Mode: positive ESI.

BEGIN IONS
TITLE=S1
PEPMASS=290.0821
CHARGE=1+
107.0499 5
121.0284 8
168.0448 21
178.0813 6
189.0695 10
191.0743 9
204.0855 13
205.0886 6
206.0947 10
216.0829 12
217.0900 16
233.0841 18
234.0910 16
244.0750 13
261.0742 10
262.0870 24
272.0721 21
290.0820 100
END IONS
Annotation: C18H12NO3+; most likely C18H11NO3 as [M+H]+. No structure assigned. Estimated probability 0.94. RT 263 s.
Peak formulas, by exact mass: m/z 290.0820 precursor; m/z 272.0721 C18H10NO2+; m/z 262.0870 C17H12NO2+; m/z 244.0750 C17H10NO+; m/z 234.0910 C16H12NO+; m/z 216.0829 C16H10N+; m/z 189.0695 C15H9+; m/z 168.0448 C11H6NO+; m/z 121.0284 C7H5O2+
Possible structures for C18H11NO3 [M+H]+ (probability): O=C1C(=O)c2c([nH]c3ccccc23)C1=Cc1ccc(O)cc1 (0.22); 6-hydroxy-4-(1H-indol-3-yl)naphthalene-1,2-dione, O=C1C=C(c2c[nH]c3ccccc23)c2cc(O)ccc2C1=O (0.03); something else (0.75)

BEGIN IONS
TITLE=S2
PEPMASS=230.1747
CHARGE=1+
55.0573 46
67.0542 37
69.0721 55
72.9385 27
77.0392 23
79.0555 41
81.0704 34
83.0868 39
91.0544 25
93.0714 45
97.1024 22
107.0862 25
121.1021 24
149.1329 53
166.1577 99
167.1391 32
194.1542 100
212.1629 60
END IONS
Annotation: C12H24NO3+; most likely C12H23NO3 as [M+H]+. No structure assigned. Likely class: Fatty Acyls. Estimated probability 0.98. RT 265 s.
Peak formulas, by exact mass: m/z 212.1629 C12H22NO2+; m/z 194.1542 C12H20NO+; m/z 149.1329 C11H17+; m/z 121.1021 C9H13+; m/z 107.0862 C8H11+; m/z 97.1024 C7H13+; m/z 93.0714 C7H9+; m/z 91.0544 C7H7+; m/z 83.0868 C6H11+; m/z 81.0704 C6H9+; m/z 79.0555 C6H7+; m/z 77.0392 C6H5+; m/z 67.0542 C5H7+
Possible structures for C12H23NO3 [M+H]+ (probability): 12-amino-12-oxododecanoic acid, NC(=O)CCCCCCCCCCC(=O)O (in silico) (0.20); something else (0.80)

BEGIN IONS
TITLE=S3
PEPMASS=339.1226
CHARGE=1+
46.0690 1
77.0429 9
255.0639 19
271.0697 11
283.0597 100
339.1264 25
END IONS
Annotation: The ion is C20H19O5+. Estimated probability 0.96. RT 276 s.
Peak formulas, by exact mass: m/z 339.1264 precursor; m/z 283.0597 C16H11O5+; m/z 255.0639 C15H11O4+

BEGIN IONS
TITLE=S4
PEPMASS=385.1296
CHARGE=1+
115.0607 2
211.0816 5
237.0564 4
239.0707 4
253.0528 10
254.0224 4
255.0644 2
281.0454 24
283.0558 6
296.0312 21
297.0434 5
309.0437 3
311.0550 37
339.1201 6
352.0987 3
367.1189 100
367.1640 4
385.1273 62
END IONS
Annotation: C21H21O7+; most likely C21H20O7 as [M+H]+. No structure assigned. Likely class: Isoflavonoids. Estimated probability 0.94. RT 276 s.
Peak formulas, by exact mass: m/z 385.1273 precursor; m/z 367.1189 C21H19O6+; m/z 339.1201 C20H19O5+; m/z 311.0550 C17H11O6+; m/z 281.0454 C16H9O5+; m/z 239.0707 C15H11O3+; m/z 237.0564 C15H9O3+

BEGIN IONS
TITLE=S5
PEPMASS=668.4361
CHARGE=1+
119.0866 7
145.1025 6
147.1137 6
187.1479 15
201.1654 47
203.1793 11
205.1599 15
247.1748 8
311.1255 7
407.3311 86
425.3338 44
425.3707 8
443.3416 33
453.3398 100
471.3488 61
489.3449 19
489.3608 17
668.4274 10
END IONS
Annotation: The ion is C36H62NO10+. Likely class: Prenol lipids. Estimated probability 0.99. RT 277 s.
Peak formulas, by exact mass: m/z 489.3608 C30H49O5+; m/z 489.3449 C26H49O8+; m/z 471.3488 C30H47O4+; m/z 453.3398 C23H49O8+; m/z 311.1255 C19H19O4+; m/z 205.1599 C14H21O+; m/z 203.1793 C15H23+; m/z 201.1654 C15H21+; m/z 187.1479 C14H19+; m/z 145.1025 C11H13+; m/z 119.0866 C9H11+

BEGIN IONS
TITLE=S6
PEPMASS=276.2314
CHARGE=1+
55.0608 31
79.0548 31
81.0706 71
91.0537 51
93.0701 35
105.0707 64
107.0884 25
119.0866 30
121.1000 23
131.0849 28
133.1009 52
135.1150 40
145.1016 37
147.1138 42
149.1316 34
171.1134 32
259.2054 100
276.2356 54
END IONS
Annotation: The ion is C18H30NO+. Estimated probability 0.97. RT 281 s.
Peak formulas, by exact mass: m/z 276.2356 precursor; m/z 259.2054 C18H27O+; m/z 149.1316 C11H17+; m/z 145.1016 C11H13+; m/z 133.1009 C10H13+; m/z 131.0849 C10H11+; m/z 121.1000 C9H13+; m/z 119.0866 C9H11+; m/z 105.0707 C8H9+; m/z 93.0701 C7H9+; m/z 91.0537 C7H7+; m/z 81.0706 C6H9+; m/z 79.0548 C6H7+

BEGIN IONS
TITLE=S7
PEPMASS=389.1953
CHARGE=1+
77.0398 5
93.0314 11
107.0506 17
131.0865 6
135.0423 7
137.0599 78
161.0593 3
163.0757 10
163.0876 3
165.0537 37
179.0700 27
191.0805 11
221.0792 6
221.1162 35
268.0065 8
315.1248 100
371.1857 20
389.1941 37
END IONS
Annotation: C22H29O6+; most likely C22H28O6 as [M+H]+. No structure assigned. Estimated probability 0.94. RT 281 s.
Peak formulas, by exact mass: m/z 389.1941 precursor; m/z 371.1857 C22H27O5+; m/z 315.1248 C18H19O5+; m/z 221.1162 C13H17O3+; m/z 221.0792 C12H13O4+; m/z 179.0700 C10H11O3+; m/z 165.0537 C9H9O3+; m/z 163.0757 C10H11O2+; m/z 137.0599 C8H9O2+; m/z 131.0865 C10H11+; m/z 107.0506 C7H7O+; m/z 77.0398 C6H5+

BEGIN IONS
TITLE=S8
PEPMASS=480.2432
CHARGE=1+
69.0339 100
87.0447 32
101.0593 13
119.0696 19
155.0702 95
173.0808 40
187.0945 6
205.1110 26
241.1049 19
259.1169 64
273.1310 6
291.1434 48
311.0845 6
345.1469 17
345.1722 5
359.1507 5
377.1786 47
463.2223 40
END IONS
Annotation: The ion is C21H38NO11+. Likely class: Carboxylic acids and derivatives. Estimated probability 0.99. RT 282 s.
Peak formulas, by exact mass: m/z 463.2223 C21H35O11+; m/z 377.1786 C17H29O9+; m/z 345.1722 C20H25O5+; m/z 291.1434 C13H23O7+; m/z 259.1169 C12H19O6+; m/z 173.0808 C8H13O4+; m/z 155.0702 C8H11O3+; m/z 119.0696 C5H11O3+; m/z 101.0593 C5H9O2+; m/z 87.0447 C4H7O2+; m/z 69.0339 C4H5O+

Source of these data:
Source given for the study: unidentified soil organisms
MS platform: TripleTOF 5600
Sample: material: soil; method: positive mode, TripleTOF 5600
Dataset: Nitrogen deposition soil samples
Keywords: untargeted soil metabolomics
